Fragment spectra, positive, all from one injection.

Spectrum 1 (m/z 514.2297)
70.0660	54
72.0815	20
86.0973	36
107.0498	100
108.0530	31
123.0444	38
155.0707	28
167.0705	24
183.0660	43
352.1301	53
Ion formula C24H36NO11+; adduct and structure open. Retention time: 8.0 min.
Peaks: m/z 183.0660 C9H11O4+; m/z 167.0705 C9H11O3+; m/z 155.0707 C8H11O3+; m/z 123.0444 C7H7O2+; m/z 107.0498 C7H7O+

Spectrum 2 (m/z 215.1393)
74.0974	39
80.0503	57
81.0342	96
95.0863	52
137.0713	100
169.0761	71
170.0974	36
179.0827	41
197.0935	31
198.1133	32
C10H19N2O3+; most likely C10H18N2O3 as [M+H]+. No structure assigned. Retention time: 8.0 min.
Peaks: m/z 198.1133 C10H16NO3+ (loss of NH3); m/z 137.0713 C7H9N2O+ (loss of C3H10O2); m/z 95.0863 C7H11+; m/z 81.0342 C5H5O+; m/z 80.0503 C5H6N+; m/z 74.0974 C4H12N+

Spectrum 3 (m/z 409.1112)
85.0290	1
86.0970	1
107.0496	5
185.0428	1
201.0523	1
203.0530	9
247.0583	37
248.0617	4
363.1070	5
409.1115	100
C17H22NaO10+; most likely C17H22O10 as [M+Na]+. No structure assigned. Retention time: 8.0 min.
Peaks: m/z 409.1115 precursor; m/z 363.1070 C16H20NaO8+ (loss of CH2O2); m/z 247.0583 C11H12NaO5+; m/z 203.0530 C6H12NaO6+; m/z 107.0496 C7H7O+

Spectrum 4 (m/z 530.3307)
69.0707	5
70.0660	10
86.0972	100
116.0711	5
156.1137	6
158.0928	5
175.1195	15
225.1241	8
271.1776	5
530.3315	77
Ion formula C23H44N7O7+; adduct and structure open. Retention time: 8.0 min.
Peaks: m/z 530.3315 precursor; m/z 271.1776 C12H23N4O3+; m/z 225.1241 C11H17N2O3+; m/z 175.1195 C6H15N4O2+; m/z 158.0928 C6H12N3O2+; m/z 156.1137 C7H14N3O+; m/z 116.0711 C5H10NO2+; m/z 86.0972 C5H12N+; m/z 70.0660 C4H8N+; m/z 69.0707 C5H9+

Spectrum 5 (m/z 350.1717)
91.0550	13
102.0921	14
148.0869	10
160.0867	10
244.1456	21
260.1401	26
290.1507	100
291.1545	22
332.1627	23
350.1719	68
Ion formula probably C17H24N3O5+. Retention time: 8.0 min.
Peaks: m/z 350.1719 precursor; m/z 332.1627 C17H22N3O4+ (loss of H2O); m/z 290.1507 C15H20N3O3+ (loss of C2H4O2); m/z 260.1401 C14H18N3O2+ (loss of C3H6O3); m/z 244.1456 C14H18N3O+; m/z 148.0869 C8H10N3+; m/z 102.0921 C5H12NO+; m/z 91.0550 C7H7+

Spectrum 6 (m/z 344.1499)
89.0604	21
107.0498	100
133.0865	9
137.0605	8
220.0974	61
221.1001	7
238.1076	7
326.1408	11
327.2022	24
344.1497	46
Ion formula C19H22NO5+; adduct and structure open. Retention time: 8.0 min.
Peaks: m/z 344.1497 precursor; m/z 326.1408 C19H20NO4+ (loss of H2O); m/z 220.0974 C12H14NO3+; m/z 137.0605 C8H9O2+; m/z 107.0498 C7H7O+

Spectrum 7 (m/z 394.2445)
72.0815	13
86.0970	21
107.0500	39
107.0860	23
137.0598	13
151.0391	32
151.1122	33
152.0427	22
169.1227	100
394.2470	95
Ion formula C18H36NO8+; adduct and structure open. Retention time: 8.0 min.
Peaks: m/z 394.2470 precursor; m/z 169.1227 C10H17O2+; m/z 151.1122 C10H15O+; m/z 151.0391 C8H7O3+; m/z 137.0598 C8H9O2+; m/z 107.0860 C8H11+; m/z 107.0500 C7H7O+

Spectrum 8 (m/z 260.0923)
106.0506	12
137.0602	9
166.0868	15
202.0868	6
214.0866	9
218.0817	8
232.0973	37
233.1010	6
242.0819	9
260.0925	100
Ion formula C14H14NO4+; adduct and structure open. Retention time: 8.0 min.
Peaks: m/z 260.0925 precursor; m/z 242.0819 C14H12NO3+ (loss of H2O); m/z 232.0973 C13H14NO3+ (loss of CO); m/z 218.0817 C12H12NO3+ (loss of C2H2O); m/z 214.0866 C13H12NO2+ (loss of CH2O2); m/z 202.0868 C12H12NO2+ (loss of C2H2O2); m/z 137.0602 C8H9O2+; m/z 106.0506 C3H8NO3+

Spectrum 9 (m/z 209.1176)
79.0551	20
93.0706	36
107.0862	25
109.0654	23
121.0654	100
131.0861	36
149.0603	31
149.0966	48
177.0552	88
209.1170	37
Ion formula C12H17O3+; adduct and structure open. Retention time: 8.0 min.
Peaks: m/z 209.1170 precursor; m/z 149.0966 C10H13O+ (loss of C2H4O2); m/z 149.0603 C9H9O2+ (loss of C3H8O); m/z 131.0861 C10H11+ (loss of C2H6O3); m/z 121.0654 C8H9O+ (loss of C4H8O2); m/z 109.0654 C7H9O+; m/z 107.0862 C8H11+; m/z 93.0706 C7H9+; m/z 79.0551 C6H7+

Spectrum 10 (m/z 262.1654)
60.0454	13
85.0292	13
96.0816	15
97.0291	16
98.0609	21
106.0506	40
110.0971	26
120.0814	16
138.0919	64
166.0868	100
C12H24NO5+; most likely C12H23NO5 as [M+H]+. No structure assigned. Retention time: 8.1 min.
Peaks: m/z 166.0868 C9H12NO2+ (loss of C3H12O3); m/z 138.0919 C8H12NO+; m/z 120.0814 C8H10N+; m/z 110.0971 C7H12N+; m/z 106.0506 C3H8NO3+; m/z 98.0609 C5H8NO+; m/z 97.0291 C5H5O2+; m/z 96.0816 C6H10N+; m/z 85.0292 C4H5O2+; m/z 60.0454 C2H6NO+

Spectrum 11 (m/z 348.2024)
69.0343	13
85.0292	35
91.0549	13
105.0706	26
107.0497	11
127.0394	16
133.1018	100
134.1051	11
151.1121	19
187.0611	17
C16H30NO7+; most likely C16H26O7 as [M+NH4]+. No structure assigned. Retention time: 8.1 min.
Peaks: m/z 187.0611 C8H11O5+; m/z 151.1121 C10H15O+; m/z 133.1018 C10H13+; m/z 127.0394 C6H7O3+; m/z 107.0497 C7H7O+; m/z 105.0706 C8H9+; m/z 91.0549 C7H7+; m/z 85.0292 C4H5O2+; m/z 69.0343 C4H5O+

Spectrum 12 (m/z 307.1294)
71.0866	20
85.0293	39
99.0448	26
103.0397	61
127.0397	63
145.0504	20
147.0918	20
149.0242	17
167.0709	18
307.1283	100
Unassigned. Retention time: 8.1 min.

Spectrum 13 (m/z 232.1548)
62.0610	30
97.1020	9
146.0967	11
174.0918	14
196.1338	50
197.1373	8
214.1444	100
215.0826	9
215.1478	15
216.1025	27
Ion formula C11H22NO4+; adduct and structure open. Retention time: 8.1 min.
Peaks: m/z 214.1444 C11H20NO3+ (loss of H2O); m/z 196.1338 C11H18NO2+ (loss of 2 H2O); m/z 146.0967 C10H12N+ (loss of CH10O4); m/z 97.1020 C7H13+; m/z 62.0610 C2H8NO+

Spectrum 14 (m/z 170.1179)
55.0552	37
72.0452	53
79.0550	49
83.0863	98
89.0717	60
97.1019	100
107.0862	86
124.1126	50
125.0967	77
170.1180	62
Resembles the [M+H-H2O]+ spectrum of Azelaic acid (O=C(O)CCCCCCCC(=O)O, m/z 171.1016); the precursor differs by +HN -O. Ion formula C9H16NO2+. Treat the relationship as a lead only. Retention time: 8.1 min.
Peaks: m/z 170.1180 precursor; m/z 125.0967 C8H13O+ (loss of CH3NO); m/z 124.1126 C8H14N+ (loss of CH2O2); m/z 107.0862 C8H11+ (loss of CH5NO2); m/z 97.1019 C7H13+ (loss of C2H3NO2); m/z 83.0863 C6H11+ (loss of C3H5NO2); m/z 79.0550 C6H7+ (loss of C3H9NO2); m/z 72.0452 C3H6NO+ (loss of C6H10O); m/z 55.0552 C4H7+

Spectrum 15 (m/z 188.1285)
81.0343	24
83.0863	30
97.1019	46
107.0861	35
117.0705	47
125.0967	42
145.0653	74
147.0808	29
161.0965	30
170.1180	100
Ion formula C9H18NO3+; adduct and structure open. Retention time: 8.1 min.
Peaks: m/z 170.1180 C9H16NO2+ (loss of H2O); m/z 125.0967 C8H13O+ (loss of CH5NO2); m/z 117.0705 C9H9+ (loss of H9NO3); m/z 107.0861 C8H11+ (loss of CH7NO3); m/z 97.1019 C7H13+ (loss of C2H5NO3); m/z 83.0863 C6H11+; m/z 81.0343 C5H5O+

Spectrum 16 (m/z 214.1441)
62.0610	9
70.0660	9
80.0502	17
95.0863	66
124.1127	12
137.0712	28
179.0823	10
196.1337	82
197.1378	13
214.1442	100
Ion formula C11H20NO3+; adduct and structure open. Retention time: 8.1 min.
Peaks: m/z 214.1442 precursor; m/z 196.1337 C11H18NO2+ (loss of H2O); m/z 124.1127 C8H14N+ (loss of C3H6O3); m/z 95.0863 C7H11+; m/z 80.0502 C5H6N+; m/z 70.0660 C4H8N+; m/z 62.0610 C2H8NO+

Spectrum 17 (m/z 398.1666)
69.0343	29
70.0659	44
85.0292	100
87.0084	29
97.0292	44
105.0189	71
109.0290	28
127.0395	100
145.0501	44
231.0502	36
Ion formula C15H28NO11+; adduct and structure open. Retention time: 8.1 min.
Peaks: m/z 145.0501 C6H9O4+; m/z 127.0395 C6H7O3+; m/z 109.0290 C6H5O2+; m/z 105.0189 C3H5O4+; m/z 97.0292 C5H5O2+; m/z 87.0084 C3H3O3+; m/z 85.0292 C4H5O2+; m/z 69.0343 C4H5O+

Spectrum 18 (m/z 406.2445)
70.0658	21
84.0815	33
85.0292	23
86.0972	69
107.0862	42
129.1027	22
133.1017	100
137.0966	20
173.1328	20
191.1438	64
Ion formula C19H36NO8+; adduct and structure open. Retention time: 8.1 min.
Peaks: m/z 191.1438 C13H19O+; m/z 173.1328 C13H17+; m/z 137.0966 C9H13O+; m/z 133.1017 C10H13+; m/z 107.0862 C8H11+; m/z 85.0292 C4H5O2+

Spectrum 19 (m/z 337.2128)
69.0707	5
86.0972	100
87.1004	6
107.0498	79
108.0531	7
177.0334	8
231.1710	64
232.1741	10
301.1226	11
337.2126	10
C18H29N2O4+; most likely C18H28N2O4 as [M+H]+. No structure assigned. Retention time: 8.1 min.
Peaks: m/z 337.2126 precursor; m/z 231.1710 C11H23N2O3+; m/z 107.0498 C7H7O+; m/z 86.0972 C5H12N+; m/z 69.0707 C5H9+

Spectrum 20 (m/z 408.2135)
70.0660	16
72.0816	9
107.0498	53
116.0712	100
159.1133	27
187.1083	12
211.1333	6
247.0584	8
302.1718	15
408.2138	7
C20H30N3O6+; most likely C20H29N3O6 as [M+H]+. No structure assigned. Retention time: 8.1 min.
Peaks: m/z 408.2138 precursor; m/z 302.1718 C13H24N3O5+; m/z 211.1333 C12H19O3+; m/z 187.1083 C8H15N2O3+; m/z 159.1133 C7H15N2O2+; m/z 116.0712 C5H10NO2+; m/z 107.0498 C7H7O+; m/z 72.0816 C4H10N+; m/z 70.0660 C4H8N+

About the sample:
Species: Cyrtopodium glutiniferum
MS platform: Q Exactive Plus
Preparation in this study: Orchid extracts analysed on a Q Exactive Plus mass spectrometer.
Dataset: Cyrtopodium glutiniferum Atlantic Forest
